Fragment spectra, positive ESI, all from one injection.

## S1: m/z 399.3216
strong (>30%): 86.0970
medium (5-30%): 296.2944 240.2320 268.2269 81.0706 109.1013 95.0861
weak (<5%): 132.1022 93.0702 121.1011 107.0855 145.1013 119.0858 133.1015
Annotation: Likely formula C22H42N2O4 ([M+H]+, ion C22H43N2O4+). RT 617 s.
Peaks:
  m/z 296.2944 C19H38NO+
  m/z 268.2269 C16H30NO2+
  m/z 240.2320 C15H30NO+
  m/z 132.1022 C6H14NO2+
  m/z 109.1013 C8H13+
  m/z 107.0855 C8H11+
  m/z 95.0861 C7H11+
  m/z 93.0702 C7H9+
  m/z 86.0970 C5H12N+
  m/z 81.0706 C6H9+

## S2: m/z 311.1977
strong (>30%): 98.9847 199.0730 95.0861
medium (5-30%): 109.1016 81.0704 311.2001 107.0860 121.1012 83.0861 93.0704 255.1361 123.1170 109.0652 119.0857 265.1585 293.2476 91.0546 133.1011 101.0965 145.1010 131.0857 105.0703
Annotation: Likely formula C14H31O5P ([M+H]+, ion C14H32O5P+). RT 614 s.
Structure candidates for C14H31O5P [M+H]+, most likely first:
  CCCCOCCOP(=O)(OCCCC)OCCCC (in silico) (0.21)
  not listed (0.79)
Peaks:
  m/z 311.2001 C14H32O5P+ precursor
  m/z 255.1361 C10H24O5P+ (loss of C4H8)
  m/z 199.0730 C6H16O5P+
  m/z 123.1170 C9H15+
  m/z 119.0857 C9H11+
  m/z 109.1016 C8H13+
  m/z 109.0652 C7H9O+
  m/z 107.0860 C8H11+
  m/z 105.0703 C8H9+
  m/z 101.0965 C6H13O+
  m/z 98.9847 H4O4P+
  m/z 95.0861 C7H11+
  m/z 93.0704 C7H9+
  m/z 91.0546 C7H7+
  m/z 83.0861 C6H11+
  m/z 81.0704 C6H9+

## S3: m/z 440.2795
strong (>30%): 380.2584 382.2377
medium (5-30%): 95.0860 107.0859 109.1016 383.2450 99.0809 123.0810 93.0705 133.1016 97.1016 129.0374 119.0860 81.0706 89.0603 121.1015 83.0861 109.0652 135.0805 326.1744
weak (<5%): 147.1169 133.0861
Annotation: Composition C27H38NO4+; not identified further. RT 605 s.
Peaks:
  m/z 382.2377 C24H32NO3+ (loss of C3H6O)
  m/z 380.2584 C25H34NO2+ (loss of C2H4O2)
  m/z 326.1744 C20H24NO3+
  m/z 147.1169 C11H15+
  m/z 119.0860 C9H11+
  m/z 109.1016 C8H13+
  m/z 109.0652 C7H9O+
  m/z 107.0859 C8H11+
  m/z 99.0809 C6H11O+
  m/z 97.1016 C7H13+
  m/z 95.0860 C7H11+
  m/z 93.0705 C7H9+
  m/z 83.0861 C6H11+
  m/z 81.0706 C6H9+

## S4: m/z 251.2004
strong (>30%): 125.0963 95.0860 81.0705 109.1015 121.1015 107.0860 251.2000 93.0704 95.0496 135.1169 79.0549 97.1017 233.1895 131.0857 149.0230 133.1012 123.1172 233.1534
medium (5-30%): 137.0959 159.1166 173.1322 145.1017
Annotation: Formula only (level 4): ion C16H27O2+; adduct uncertain. RT 606 s.
Peaks:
  m/z 251.2000 C16H27O2+ precursor
  m/z 233.1895 C16H25O+ (loss of H2O)
  m/z 173.1322 C13H17+ (loss of C3H10O2)
  m/z 137.0959 C9H13O+
  m/z 135.1169 C10H15+
  m/z 125.0963 C8H13O+
  m/z 123.1172 C9H15+
  m/z 109.1015 C8H13+
  m/z 107.0860 C8H11+
  m/z 97.1017 C7H13+
  m/z 95.0860 C7H11+
  m/z 95.0496 C6H7O+
  m/z 93.0704 C7H9+
  m/z 81.0705 C6H9+
  m/z 79.0549 C6H7+

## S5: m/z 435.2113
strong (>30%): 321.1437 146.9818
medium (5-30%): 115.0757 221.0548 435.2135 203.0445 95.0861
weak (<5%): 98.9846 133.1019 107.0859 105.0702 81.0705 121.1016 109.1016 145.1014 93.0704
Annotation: Likely formula C18H37O8P ([M+Na]+, ion C18H37NaO8P+). RT 606 s.
Structure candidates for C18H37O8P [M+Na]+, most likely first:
  bis(2-butoxyethyl) 2-(4-oxobutoxy)ethyl phosphate, CCCCOCCOP(=O)(OCCOCCCC)OCCOCCCC=O (0.11)
  CCCCOCCOP(=O)(OCCOCCCC)OCCOC(=O)CCC (in silico) (0.08)
  CCCCOCCOP(=O)(OCCOCCCC)OCCOC(=O)C(C)C (in silico) (0.03)
  not listed (0.78)
Peaks:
  m/z 435.2135 C18H37NaO8P+ precursor
  m/z 321.1437 C12H27NaO6P+
  m/z 221.0548 C6H15NaO5P+
  m/z 203.0445 C6H13NaO4P+
  m/z 146.9818 C2H5NaO4P+
  m/z 115.0757 C6H11O2+
  m/z 95.0861 C7H11+

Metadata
Source given for the study: environmental samples
Mass spectrometer: Q Exactive
Material: seawater dissolved organic matter
Method: IODA acquisition, positive mode
Project: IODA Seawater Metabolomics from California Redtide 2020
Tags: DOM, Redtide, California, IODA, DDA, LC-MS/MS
